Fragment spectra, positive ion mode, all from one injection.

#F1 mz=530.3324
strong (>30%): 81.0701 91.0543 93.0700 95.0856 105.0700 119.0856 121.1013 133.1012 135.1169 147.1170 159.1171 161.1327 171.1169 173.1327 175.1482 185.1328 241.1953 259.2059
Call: Ion C27H48NO9+, likely [M+NH4]+ of C27H44O9; structure open. (p = 0.97). Retention time: 597 s.
Assigned peaks: m/z 81.0701 C6H9+; m/z 91.0543 C7H7+; m/z 93.0700 C7H9+; m/z 95.0856 C7H11+; m/z 105.0700 C8H9+; m/z 119.0856 C9H11+; m/z 121.1013 C9H13+; m/z 133.1012 C10H13+; m/z 135.1169 C10H15+; m/z 147.1170 C11H15+; m/z 159.1171 C12H15+; m/z 161.1327 C12H17+; m/z 171.1169 C13H15+; m/z 173.1327 C13H17+; m/z 175.1482 C13H19+; m/z 185.1328 C14H17+; m/z 241.1953 C18H25+; m/z 259.2059 C18H27O+

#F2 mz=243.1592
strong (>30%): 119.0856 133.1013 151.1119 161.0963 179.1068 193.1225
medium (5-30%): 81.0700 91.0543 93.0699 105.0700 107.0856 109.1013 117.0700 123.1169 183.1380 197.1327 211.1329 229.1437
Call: Ion C13H23O4+, likely [M+H]+ of C13H22O4; structure open. (p = 0.97). Retention time: 598 s.
Assigned peaks: m/z 81.0700 C6H9+; m/z 91.0543 C7H7+; m/z 93.0699 C7H9+; m/z 105.0700 C8H9+; m/z 107.0856 C8H11+; m/z 109.1013 C8H13+; m/z 117.0700 C9H9+; m/z 119.0856 C9H11+; m/z 123.1169 C9H15+; m/z 133.1013 C10H13+; m/z 151.1119 C10H15O+ loss of C3H8O3; m/z 161.0963 C11H13O+ loss of C2H10O3; m/z 179.1068 C11H15O2+ loss of C2H8O2; m/z 183.1380 C11H19O2+ loss of C2H4O2; m/z 193.1225 C12H17O2+ loss of CH6O2; m/z 211.1329 C12H19O3+ loss of CH4O; m/z 229.1437 C12H21O4+ loss of CH2

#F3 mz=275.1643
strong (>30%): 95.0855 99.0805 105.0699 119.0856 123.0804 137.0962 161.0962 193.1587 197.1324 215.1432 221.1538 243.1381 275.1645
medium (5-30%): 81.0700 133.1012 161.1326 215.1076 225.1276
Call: Composition C17H23O3+; not identified further. (p = 0.98). Retention time: 599 s.
Possible structures for C17H24O4 [M+H-H2O]+ (probability): COC(=O)CCCC(O)C#CC=CC=CC(O)CC1CC1: 0.19; other: 0.81
Assigned peaks: m/z 81.0700 C6H9+; m/z 95.0855 C7H11+; m/z 99.0805 C6H11O+; m/z 105.0699 C8H9+; m/z 119.0856 C9H11+; m/z 123.0804 C8H11O+; m/z 133.1012 C10H13+; m/z 137.0962 C9H13O+; m/z 161.0962 C11H13O+; m/z 161.1326 C12H17+; m/z 193.1587 C13H21O+ loss of C4H2O2; m/z 197.1324 C15H17+ loss of C2H6O3; m/z 215.1076 C14H15O2+ loss of C3H8O; m/z 215.1432 C15H19O+ loss of C2H4O2; m/z 221.1538 C14H21O2+ loss of C3H2O; m/z 225.1276 C16H17O+ loss of CH6O2; m/z 243.1381 C16H19O2+ loss of CH4O; m/z 275.1645 C17H23O3+ precursor

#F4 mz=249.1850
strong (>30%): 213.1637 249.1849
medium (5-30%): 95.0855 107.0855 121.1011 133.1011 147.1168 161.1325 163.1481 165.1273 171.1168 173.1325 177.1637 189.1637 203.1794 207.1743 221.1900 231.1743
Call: Composition C16H25O2+; not identified further. (p = 1.00). Retention time: 599 s.
Assigned peaks: m/z 95.0855 C7H11+; m/z 107.0855 C8H11+; m/z 121.1011 C9H13+; m/z 133.1011 C10H13+; m/z 147.1168 C11H15+; m/z 161.1325 C12H17+ loss of C4H8O2; m/z 163.1481 C12H19+ loss of C4H6O2; m/z 165.1273 C11H17O+ loss of C5H8O; m/z 171.1168 C13H15+ loss of C3H10O2; m/z 173.1325 C13H17+ loss of C3H8O2; m/z 177.1637 C13H21+ loss of C3H4O2; m/z 189.1637 C14H21+ loss of C2H4O2; m/z 203.1794 C15H23+ loss of CH2O2; m/z 207.1743 C14H23O+ loss of C2H2O; m/z 213.1637 C16H21+ loss of 2 H2O; m/z 221.1900 C15H25O+ loss of CO; m/z 231.1743 C16H23O+ loss of H2O; m/z 249.1849 C16H25O2+ precursor

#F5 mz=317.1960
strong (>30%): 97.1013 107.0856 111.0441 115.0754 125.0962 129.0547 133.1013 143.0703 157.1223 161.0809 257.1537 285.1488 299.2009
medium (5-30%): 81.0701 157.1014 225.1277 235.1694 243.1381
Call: Ion C16H29O6+, likely [M+H]+ of C16H28O6; structure open. Likely class: Fatty Acyls. (p = 0.96). Retention time: 600 s.
Assigned peaks: m/z 81.0701 C6H9+; m/z 97.1013 C7H13+; m/z 107.0856 C8H11+; m/z 111.0441 C6H7O2+; m/z 115.0754 C6H11O2+; m/z 125.0962 C8H13O+; m/z 129.0547 C6H9O3+; m/z 133.1013 C10H13+; m/z 143.0703 C7H11O3+; m/z 157.1014 C12H13+; m/z 157.1223 C9H17O2+; m/z 161.0809 C7H13O4+; m/z 235.1694 C15H23O2+ loss of CH6O4

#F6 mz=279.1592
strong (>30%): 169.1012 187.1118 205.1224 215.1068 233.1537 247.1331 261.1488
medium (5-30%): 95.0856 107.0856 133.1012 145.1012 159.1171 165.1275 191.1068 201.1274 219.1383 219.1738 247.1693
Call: Composition C16H23O4+; not identified further. (p = 1.00). Retention time: 600 s.
Assigned peaks: m/z 95.0856 C7H11+; m/z 107.0856 C8H11+; m/z 133.1012 C10H13+; m/z 145.1012 C11H13+; m/z 159.1171 C12H15+; m/z 165.1275 C11H17O+; m/z 169.1012 C13H13+; m/z 187.1118 C13H15O+ loss of C3H8O3; m/z 191.1068 C12H15O2+ loss of C4H8O2; m/z 201.1274 C14H17O+ loss of C2H6O3; m/z 205.1224 C13H17O2+ loss of C3H6O2; m/z 215.1068 C14H15O2+ loss of C2H8O2; m/z 219.1383 C14H19O2+ loss of C2H4O2; m/z 233.1537 C15H21O2+ loss of CH2O2; m/z 247.1331 C15H19O3+ loss of CH4O; m/z 261.1488 C16H21O3+ loss of H2O

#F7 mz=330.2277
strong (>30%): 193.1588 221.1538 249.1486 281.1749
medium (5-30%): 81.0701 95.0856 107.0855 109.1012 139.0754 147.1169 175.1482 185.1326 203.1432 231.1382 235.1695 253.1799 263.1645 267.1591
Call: Ion C17H32NO5+, likely [M+NH4]+ of C17H28O5; structure open. (p = 0.98). Retention time: 601 s.
Possible structures for C17H28O5 [M+NH4]+ (probability): methyl 9-(2-methoxy-3,4-dimethyl-5-oxofuran-2-yl)nonanoate, COC(=O)CCCCCCCCC1(OC)OC(=O)C(C)=C1C: 0.19; dimethyl 2-(2-oxocyclododecyl)propanedioate, COC(=O)C(C(=O)OC)C1CCCCCCCCCCC1=O: 0.07; methyl 9-[5-(dimethoxymethyl)furan-2-yl]nonanoate, COC(=O)CCCCCCCCc1ccc(C(OC)OC)o1: 0.05; other: 0.69
Assigned peaks: m/z 81.0701 C6H9+; m/z 95.0856 C7H11+; m/z 107.0855 C8H11+; m/z 109.1012 C8H13+; m/z 139.0754 C8H11O2+; m/z 147.1169 C11H15+; m/z 175.1482 C13H19+; m/z 185.1326 C14H17+; m/z 193.1588 C13H21O+; m/z 203.1432 C14H19O+; m/z 221.1538 C14H21O2+; m/z 231.1382 C15H19O2+ loss of C2H13NO3; m/z 235.1695 C15H23O2+ loss of C2H9NO3; m/z 249.1486 C15H21O3+ loss of C2H11NO2; m/z 253.1799 C15H25O3+ loss of C2H7NO2; m/z 263.1645 C16H23O3+ loss of CH9NO2; m/z 267.1591 C15H23O4+ loss of C2H9NO; m/z 281.1749 C16H25O4+ loss of CH7NO

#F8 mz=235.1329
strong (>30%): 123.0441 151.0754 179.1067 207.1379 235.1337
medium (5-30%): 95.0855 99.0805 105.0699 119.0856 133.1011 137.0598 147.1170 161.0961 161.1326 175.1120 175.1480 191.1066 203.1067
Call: Composition C14H19O3+; not identified further. (p = 1.00). Retention time: 602 s.
Assigned peaks: m/z 95.0855 C7H11+; m/z 99.0805 C6H11O+; m/z 105.0699 C8H9+; m/z 119.0856 C9H11+; m/z 123.0441 C7H7O2+; m/z 133.1011 C10H13+; m/z 137.0598 C8H9O2+ loss of C6H10O; m/z 147.1170 C11H15+ loss of C3H4O3; m/z 151.0754 C9H11O2+ loss of C5H8O; m/z 161.0961 C11H13O+ loss of C3H6O2; m/z 161.1326 C12H17+ loss of C2H2O3; m/z 175.1120 C12H15O+ loss of C2H4O2; m/z 179.1067 C11H15O2+ loss of C3H4O; m/z 191.1066 C12H15O2+ loss of C2H4O; m/z 203.1067 C13H15O2+ loss of CH4O; m/z 207.1379 C13H19O2+ loss of CO; m/z 235.1337 C14H19O3+ precursor

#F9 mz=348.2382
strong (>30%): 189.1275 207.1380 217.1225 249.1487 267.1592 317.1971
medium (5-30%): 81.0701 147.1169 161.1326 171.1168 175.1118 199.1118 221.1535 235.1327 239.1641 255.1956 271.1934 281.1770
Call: Ion C17H34NO6+, likely [M+NH4]+ of C17H30O6; structure open. Likely class: Fatty Acyls. (p = 0.99). Retention time: 603 s.
Assigned peaks: m/z 81.0701 C6H9+; m/z 147.1169 C11H15+; m/z 161.1326 C12H17+; m/z 171.1168 C13H15+; m/z 175.1118 C12H15O+; m/z 189.1275 C13H17O+; m/z 217.1225 C14H17O2+; m/z 221.1535 C14H21O2+; m/z 235.1327 C14H19O3+; m/z 239.1641 C14H23O3+; m/z 249.1487 C15H21O3+ loss of C2H13NO3; m/z 255.1956 C15H27O3+ loss of C2H7NO3; m/z 267.1592 C15H23O4+ loss of C2H11NO2

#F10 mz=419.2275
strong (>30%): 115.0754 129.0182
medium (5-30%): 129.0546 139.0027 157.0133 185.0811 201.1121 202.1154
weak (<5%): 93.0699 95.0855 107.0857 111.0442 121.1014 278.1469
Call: Ion C20H35O9+, likely [M+H]+ of C20H34O9; structure open. Likely class: Carboxylic acids and derivatives. (p = 0.94). Retention time: 603 s.
Possible structures for C20H34O9 [M+H]+ (probability): CCCCOC(=O)COC(=O)CC(O)(CC(=O)OCCCC)C(=O)OCCCC: 0.09; CCCCOC(=O)COC(=O)C(O)(CC(=O)OCCCC)CC(=O)OCCCC: 0.07; other: 0.84
Assigned peaks: m/z 93.0699 C7H9+; m/z 95.0855 C7H11+; m/z 107.0857 C8H11+; m/z 111.0442 C6H7O2+; m/z 115.0754 C6H11O2+; m/z 121.1014 C9H13+; m/z 129.0182 C5H5O4+; m/z 129.0546 C6H9O3+; m/z 157.0133 C6H5O5+; m/z 185.0811 C9H13O4+; m/z 201.1121 C10H17O4+

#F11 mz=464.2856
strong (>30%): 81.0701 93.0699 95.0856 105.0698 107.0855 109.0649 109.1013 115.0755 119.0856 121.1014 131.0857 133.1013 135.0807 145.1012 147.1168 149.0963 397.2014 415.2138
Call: Ion formula probably C22H42NO9+. (p = 0.64). Retention time: 604 s.
Assigned peaks: m/z 81.0701 C6H9+; m/z 93.0699 C7H9+; m/z 95.0856 C7H11+; m/z 105.0698 C8H9+; m/z 107.0855 C8H11+; m/z 109.0649 C7H9O+; m/z 109.1013 C8H13+; m/z 115.0755 C6H11O2+; m/z 119.0856 C9H11+; m/z 121.1014 C9H13+; m/z 131.0857 C10H11+; m/z 133.1013 C10H13+; m/z 135.0807 C9H11O+; m/z 145.1012 C11H13+; m/z 147.1168 C11H15+; m/z 149.0963 C10H13O+

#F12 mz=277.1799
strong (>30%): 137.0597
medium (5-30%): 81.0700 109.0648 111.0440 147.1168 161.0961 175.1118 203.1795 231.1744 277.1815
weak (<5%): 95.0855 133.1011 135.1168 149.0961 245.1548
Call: Composition C17H25O3+; not identified further. (p = 1.00). Retention time: 604 s.
Assigned peaks: m/z 81.0700 C6H9+; m/z 95.0855 C7H11+; m/z 109.0648 C7H9O+; m/z 111.0440 C6H7O2+; m/z 133.1011 C10H13+; m/z 135.1168 C10H15+; m/z 137.0597 C8H9O2+; m/z 147.1168 C11H15+; m/z 149.0961 C10H13O+; m/z 161.0961 C11H13O+; m/z 175.1118 C12H15O+; m/z 203.1795 C15H23+ loss of C2H2O3; m/z 231.1744 C16H23O+ loss of CH2O2; m/z 277.1815 C17H25O3+ precursor

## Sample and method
Source given for the study: environmental samples
Acquired on: Q Exactive
Preparation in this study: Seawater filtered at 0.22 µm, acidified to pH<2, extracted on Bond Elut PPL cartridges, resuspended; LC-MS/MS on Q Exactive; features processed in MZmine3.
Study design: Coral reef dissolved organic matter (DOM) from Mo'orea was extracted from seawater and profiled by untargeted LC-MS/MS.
Material: seawater DOM (PPL extract)
Method: Q Exactive LC-MS/MS, PPL extract
Setting: coral reef, Mo'orea
Project: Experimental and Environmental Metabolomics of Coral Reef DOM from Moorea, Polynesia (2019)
